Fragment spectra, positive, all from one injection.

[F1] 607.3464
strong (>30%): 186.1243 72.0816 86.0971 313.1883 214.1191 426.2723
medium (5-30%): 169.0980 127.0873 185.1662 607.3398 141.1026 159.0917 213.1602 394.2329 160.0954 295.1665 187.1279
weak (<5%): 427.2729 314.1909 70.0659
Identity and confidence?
C29H47N6O8+; most likely C29H46N6O8 as [M+H]+. No structure assigned. Likely class: Carboxylic acids and derivatives. (p = 0.99). Retention 9.3 min.
Peak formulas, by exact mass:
70.0659 = C4H8N+
72.0816 = C4H10N+
86.0971 = C5H12N+
127.0873 = C6H11N2O+
141.1026 = C7H13N2O+
159.0917 = C10H11N2+
169.0980 = C8H13N2O2+
185.1662 = C10H21N2O+
186.1243 = C8H16N3O2+
213.1602 = C11H21N2O2+
214.1191 = C9H16N3O3+
295.1665 = C15H23N2O4+
426.2723 = C20H36N5O5+

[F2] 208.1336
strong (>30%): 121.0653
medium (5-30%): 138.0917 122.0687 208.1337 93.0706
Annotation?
The ion is C12H18NO2+. Likely class: Phenols. (p = 1.00). Retention 9.3 min.
Peak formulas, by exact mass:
93.0706 = C7H9+
121.0653 = C8H9O+
138.0917 = C8H12NO+
208.1337 = C12H18NO2+ precursor

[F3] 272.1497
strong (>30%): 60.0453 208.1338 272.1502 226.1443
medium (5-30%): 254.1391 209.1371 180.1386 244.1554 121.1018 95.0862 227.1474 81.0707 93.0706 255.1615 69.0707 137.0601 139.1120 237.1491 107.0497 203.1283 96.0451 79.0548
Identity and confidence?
The ion is C13H22NO5+. (p = 0.99). Retention 9.5 min.
Peak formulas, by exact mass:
60.0453 = C2H6NO+
69.0707 = C5H9+
79.0548 = C6H7+
81.0707 = C6H9+
93.0706 = C7H9+
95.0862 = C7H11+
96.0451 = C5H6NO+
107.0497 = C7H7O+
121.1018 = C9H13+
137.0601 = C8H9O2+
139.1120 = C9H15O+
180.1386 = C11H18NO+
203.1283 = C10H19O4+
208.1338 = C12H18NO2+
226.1443 = C12H20NO3+
244.1554 = C12H22NO4+
254.1391 = C13H20NO4+
272.1502 = C13H22NO5+ precursor

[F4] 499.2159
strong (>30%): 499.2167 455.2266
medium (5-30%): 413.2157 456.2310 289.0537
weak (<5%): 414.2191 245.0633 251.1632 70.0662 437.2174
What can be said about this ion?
C22H36NaO11+; most likely C22H36O11 as [M+Na]+. No structure assigned. (p = 0.95). Retention 9.5 min.
Peak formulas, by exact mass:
251.1632 = C13H24NaO3+
289.0537 = C9H14NaO9+
413.2157 = C19H34NaO8+
437.2174 = C21H34NaO8+
455.2266 = C21H36NaO9+
499.2167 = C22H36NaO11+ precursor

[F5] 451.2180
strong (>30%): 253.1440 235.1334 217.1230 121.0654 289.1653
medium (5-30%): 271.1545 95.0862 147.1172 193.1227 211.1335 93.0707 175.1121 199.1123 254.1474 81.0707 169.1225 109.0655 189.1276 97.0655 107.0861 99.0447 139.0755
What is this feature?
C20H35O11+; most likely C20H34O11 as [M+H]+. No structure assigned. (p = 0.98). Retention 9.4 min.
Ranked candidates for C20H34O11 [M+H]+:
0.24 CC(CC=CCC(C)C(CC(=O)O)OC1OC(CO)C(O)C(O)C1O)C(O)CC(=O)O
0.76 other
Peak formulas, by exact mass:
81.0707 = C6H9+
93.0707 = C7H9+
95.0862 = C7H11+
97.0655 = C6H9O+
99.0447 = C5H7O2+
107.0861 = C8H11+
109.0655 = C7H9O+
121.0654 = C8H9O+
139.0755 = C8H11O2+
147.1172 = C11H15+
169.1225 = C10H17O2+
175.1121 = C12H15O+
189.1276 = C13H17O+
193.1227 = C12H17O2+
199.1123 = C14H15O+
211.1335 = C12H19O3+
217.1230 = C14H17O2+
235.1334 = C14H19O3+
253.1440 = C14H21O4+
271.1545 = C14H23O5+
289.1653 = C14H25O6+

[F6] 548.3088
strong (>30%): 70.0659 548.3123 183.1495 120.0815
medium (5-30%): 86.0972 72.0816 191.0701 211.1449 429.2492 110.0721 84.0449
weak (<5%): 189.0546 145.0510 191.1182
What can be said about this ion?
C27H42N5O7+; most likely C27H41N5O7 as [M+H]+. No structure assigned. Likely class: Polypeptides. (p = 0.98). Retention 9.3 min.
Ranked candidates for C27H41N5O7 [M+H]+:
0.19 CCC(C)C(NC(=O)C1CCCN1)C(=O)NC(Cc1ccccc1)C(=O)NC(C)C(=O)NC(C(=O)O)C(C)O (in silico)
0.81 other
Peak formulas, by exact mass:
70.0659 = C4H8N+
72.0816 = C4H10N+
84.0449 = C4H6NO+
86.0972 = C5H12N+
110.0721 = C5H8N3+
120.0815 = C8H10N+
183.1495 = C10H19N2O+
191.0701 = C9H9N3O2+•
191.1182 = C11H15N2O+
211.1449 = C11H19N2O2+
548.3123 = C27H42N5O7+ precursor

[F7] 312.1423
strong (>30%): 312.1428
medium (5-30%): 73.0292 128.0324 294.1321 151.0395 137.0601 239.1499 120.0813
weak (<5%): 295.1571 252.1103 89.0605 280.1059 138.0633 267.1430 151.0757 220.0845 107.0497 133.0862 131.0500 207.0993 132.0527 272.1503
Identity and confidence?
C13H23NNaO6+; most likely C13H23NO6 as [M+Na]+. No structure assigned. (p = 0.94). Retention 9.5 min.
Ranked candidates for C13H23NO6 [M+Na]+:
0.18 O=C(O)CCCCCCCCC(=O)NC(CO)C(=O)O (in silico)
0.82 other
Peak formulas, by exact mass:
73.0292 = C3H5O2+
89.0605 = C4H9O2+
107.0497 = C7H7O+
120.0813 = C8H10N+
128.0324 = C3H7NNaO3+
131.0500 = C9H7O+
133.0862 = C6H13O3+
137.0601 = C8H9O2+
151.0395 = C8H7O3+
151.0757 = C9H11O2+
207.0993 = C10H16NaO3+
272.1503 = C13H22NO5+
294.1321 = C13H21NNaO5+
312.1428 = C13H23NNaO6+ precursor

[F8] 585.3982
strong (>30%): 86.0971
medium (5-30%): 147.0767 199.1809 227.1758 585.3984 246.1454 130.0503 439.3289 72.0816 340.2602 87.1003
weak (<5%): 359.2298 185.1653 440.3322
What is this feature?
C28H53N6O7+; most likely C28H52N6O7 as [M+H]+. No structure assigned. Likely class: Carboxylic acids and derivatives. (p = 1.00). Retention 9.6 min.
Peak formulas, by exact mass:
72.0816 = C4H10N+
86.0971 = C5H12N+
130.0503 = C5H8NO3+
147.0767 = C5H11N2O3+
185.1653 = C10H21N2O+
199.1809 = C11H23N2O+
227.1758 = C12H23N2O2+
246.1454 = C10H20N3O4+
359.2298 = C16H31N4O5+
439.3289 = C23H43N4O4+
585.3984 = C28H53N6O7+ precursor

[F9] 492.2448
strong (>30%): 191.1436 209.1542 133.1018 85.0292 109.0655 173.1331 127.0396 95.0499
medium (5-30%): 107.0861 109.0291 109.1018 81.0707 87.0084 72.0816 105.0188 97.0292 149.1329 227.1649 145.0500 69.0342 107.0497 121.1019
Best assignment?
The ion is C22H38NO11+. (p = 1.00). Retention 9.5 min.
Peak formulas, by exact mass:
69.0342 = C4H5O+
81.0707 = C6H9+
85.0292 = C4H5O2+
87.0084 = C3H3O3+
95.0499 = C6H7O+
97.0292 = C5H5O2+
105.0188 = C3H5O4+
107.0497 = C7H7O+
107.0861 = C8H11+
109.0291 = C6H5O2+
109.0655 = C7H9O+
109.1018 = C8H13+
121.1019 = C9H13+
127.0396 = C6H7O3+
133.1018 = C10H13+
145.0500 = C6H9O4+
149.1329 = C11H17+
173.1331 = C13H17+
191.1436 = C13H19O+
209.1542 = C13H21O2+
227.1649 = C13H23O3+

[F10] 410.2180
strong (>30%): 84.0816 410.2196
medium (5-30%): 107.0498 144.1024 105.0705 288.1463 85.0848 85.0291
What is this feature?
Best ion formula, uncertain: C21H32NO7+. (p = 0.61). Retention 9.6 min.
Peak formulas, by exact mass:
84.0816 = C5H10N+
85.0291 = C4H5O2+
105.0705 = C8H9+
107.0498 = C7H7O+
144.1024 = C7H14NO2+
288.1463 = C13H22NO6+
410.2196 = C21H32NO7+ precursor

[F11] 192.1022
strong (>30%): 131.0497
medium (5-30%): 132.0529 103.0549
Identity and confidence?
The ion is C11H14NO2+. (p = 1.00). Retention 9.5 min.
Peak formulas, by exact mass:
103.0549 = C8H7+
131.0497 = C9H7O+

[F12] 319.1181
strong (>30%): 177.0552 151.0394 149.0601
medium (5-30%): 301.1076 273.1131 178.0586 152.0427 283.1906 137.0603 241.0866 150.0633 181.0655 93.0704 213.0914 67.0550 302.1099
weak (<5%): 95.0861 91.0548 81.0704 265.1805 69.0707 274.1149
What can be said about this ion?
C17H19O6+; most likely C17H18O6 as [M+H]+. No structure assigned. (p = 0.96). Retention 9.3 min.
Ranked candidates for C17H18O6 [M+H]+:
0.41 COc1cc(C(=O)C(CO)c2ccc(O)c(OC)c2)ccc1O
0.18 Erone, COc1cc(C(=O)C(CO)Oc2ccccc2OC)ccc1O
0.07 COc1ccc(C(=O)C(O)Cc2ccc(O)c(OC)c2)c(O)c1
0.04 COc1ccc(O)c(C(=O)C(CO)c2ccc(OC)c(O)c2)c1
0.30 other
Peak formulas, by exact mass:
67.0550 = C5H7+
69.0707 = C5H9+
81.0704 = C6H9+
91.0548 = C7H7+
93.0704 = C7H9+
95.0861 = C7H11+
137.0603 = C8H9O2+
149.0601 = C9H9O2+
151.0394 = C8H7O3+
177.0552 = C10H9O3+
181.0655 = C13H9O+
213.0914 = C14H13O2+
241.0866 = C15H13O3+
273.1131 = C16H17O4+

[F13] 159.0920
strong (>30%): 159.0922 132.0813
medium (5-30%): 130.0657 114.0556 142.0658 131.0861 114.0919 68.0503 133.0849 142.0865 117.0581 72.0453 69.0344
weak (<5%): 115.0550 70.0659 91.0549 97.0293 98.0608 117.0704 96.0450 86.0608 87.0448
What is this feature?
C10H11N2+; most likely C10H10N2 as [M+H]+. No structure assigned. (p = 0.99). Retention 9.5 min.
Ranked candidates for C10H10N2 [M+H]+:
0.28 1,5-Naphthalenediamine, Nc1cccc2c(N)cccc12
0.04 4-(4-methyl-2-pyridinyl)but-3-enenitrile, Cc1ccnc(C=CCC#N)c1
0.04 4-(2-aminophenyl)but-3-enenitrile, N#CCC=Cc1ccccc1N
0.64 other
Peak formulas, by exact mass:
68.0503 = C4H6N+
70.0659 = C4H8N+
91.0549 = C7H7+
115.0550 = C9H7+
117.0704 = C9H9+
130.0657 = C9H8N+
132.0813 = C9H10N+
142.0658 = C10H8N+
159.0922 = C10H11N2+ precursor

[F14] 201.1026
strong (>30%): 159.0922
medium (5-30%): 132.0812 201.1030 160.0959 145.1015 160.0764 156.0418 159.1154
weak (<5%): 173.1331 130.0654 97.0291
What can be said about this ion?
The ion is C12H13N2O+. (p = 0.99). Retention 9.5 min.
Peak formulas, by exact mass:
130.0654 = C9H8N+
132.0812 = C9H10N+
145.1015 = C11H13+
159.0922 = C10H11N2+
160.0764 = C10H10NO+
201.1030 = C12H13N2O+ precursor

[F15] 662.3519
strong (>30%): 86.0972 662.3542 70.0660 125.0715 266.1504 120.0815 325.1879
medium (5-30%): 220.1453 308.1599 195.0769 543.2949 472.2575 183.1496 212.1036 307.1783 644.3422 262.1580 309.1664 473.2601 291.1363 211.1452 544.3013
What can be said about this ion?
C31H48N7O9+; most likely C31H47N7O9 as [M+H]+. No structure assigned. Likely class: Carboxylic acids and derivatives. (p = 0.99). Retention 9.5 min.
Peak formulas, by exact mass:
70.0660 = C4H8N+
86.0972 = C5H12N+
120.0815 = C8H10N+
125.0715 = C6H9N2O+
183.1496 = C10H19N2O+
195.0769 = C9H11N2O3+
211.1452 = C11H19N2O2+
212.1036 = C9H14N3O3+
220.1453 = C12H18N3O+
307.1783 = C15H23N4O3+
543.2949 = C27H39N6O6+
644.3422 = C31H46N7O8+
662.3542 = C31H48N7O9+ precursor

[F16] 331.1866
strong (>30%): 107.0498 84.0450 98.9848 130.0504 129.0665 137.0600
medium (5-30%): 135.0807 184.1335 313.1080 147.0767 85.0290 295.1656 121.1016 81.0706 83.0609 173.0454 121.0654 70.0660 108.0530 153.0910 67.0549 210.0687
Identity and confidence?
C15H27N2O6+; most likely C15H26N2O6 as [M+H]+. No structure assigned. Likely class: Carboxylic acids and derivatives. (p = 0.98). Retention 9.4 min.
Ranked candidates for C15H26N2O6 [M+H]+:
0.12 NC(=O)CCC(NC(=O)CCCCCCCCC(=O)O)C(=O)O (in silico)
0.88 other
Peak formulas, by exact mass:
67.0549 = C5H7+
70.0660 = C4H8N+
81.0706 = C6H9+
83.0609 = C4H7N2+
84.0450 = C4H6NO+
85.0290 = C4H5O2+
107.0498 = C7H7O+
121.0654 = C8H9O+
121.1016 = C9H13+
129.0665 = C5H9N2O2+
130.0504 = C5H8NO3+
135.0807 = C9H11O+
137.0600 = C8H9O2+
147.0767 = C5H11N2O3+
153.0910 = C9H13O2+
173.0454 = C7H9O5+
184.1335 = C10H18NO2+

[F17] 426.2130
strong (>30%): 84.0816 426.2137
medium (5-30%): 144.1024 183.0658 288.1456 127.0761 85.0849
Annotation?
C21H32NO8+; most likely C21H31NO8 as [M+H]+. No structure assigned. (p = 0.90). Retention 9.5 min.
Peak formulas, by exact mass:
84.0816 = C5H10N+
127.0761 = C7H11O2+
144.1024 = C7H14NO2+
183.0658 = C9H11O4+
288.1456 = C13H22NO6+
426.2137 = C21H32NO8+ precursor

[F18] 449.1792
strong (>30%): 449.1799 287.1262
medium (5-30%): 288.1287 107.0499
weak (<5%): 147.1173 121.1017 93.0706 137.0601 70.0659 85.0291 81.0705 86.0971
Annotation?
C21H30NaO9+; most likely C21H30O9 as [M+Na]+. No structure assigned. (p = 0.98). Retention 9.6 min.
Peak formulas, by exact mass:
81.0705 = C6H9+
85.0291 = C4H5O2+
93.0706 = C7H9+
107.0499 = C7H7O+
121.1017 = C9H13+
137.0601 = C8H9O2+
147.1173 = C11H15+
287.1262 = C15H20NaO4+
449.1799 = C21H30NaO9+ precursor

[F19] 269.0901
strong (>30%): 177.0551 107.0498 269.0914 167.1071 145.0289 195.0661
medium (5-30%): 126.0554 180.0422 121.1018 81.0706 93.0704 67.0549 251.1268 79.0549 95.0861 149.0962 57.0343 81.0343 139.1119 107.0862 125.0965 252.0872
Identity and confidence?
The ion is C13H14N2NaO3+. Another ion of the same compound would help confirm this. (p = 0.92). Retention 9.5 min.
Peak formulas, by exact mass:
57.0343 = C3H5O+
67.0549 = C5H7+
79.0549 = C6H7+
81.0343 = C5H5O+
81.0706 = C6H9+
93.0704 = C7H9+
95.0861 = C7H11+
107.0498 = C7H7O+
107.0862 = C8H11+
121.1018 = C9H13+
126.0554 = C6H8NO2+
145.0289 = C9H5O2+
149.0962 = C10H13O+
177.0551 = C10H9O3+
180.0422 = C10H7NNaO+
195.0661 = C11H10NNaO+•
269.0914 = C13H14N2NaO3+ precursor

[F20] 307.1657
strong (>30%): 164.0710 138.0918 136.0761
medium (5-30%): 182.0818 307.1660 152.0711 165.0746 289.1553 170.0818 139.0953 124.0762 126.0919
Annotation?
The ion is C16H23N2O4+. (p = 0.99). Retention 9.5 min.
Peak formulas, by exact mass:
124.0762 = C7H10NO+
126.0919 = C7H12NO+
136.0761 = C8H10NO+
138.0918 = C8H12NO+
152.0711 = C8H10NO2+
164.0710 = C9H10NO2+
170.0818 = C8H12NO3+
182.0818 = C9H12NO3+
289.1553 = C16H21N2O3+
307.1660 = C16H23N2O4+ precursor

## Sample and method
Organism: Cyrtopodium glutiniferum
Instrument: Q Exactive Plus
Preparation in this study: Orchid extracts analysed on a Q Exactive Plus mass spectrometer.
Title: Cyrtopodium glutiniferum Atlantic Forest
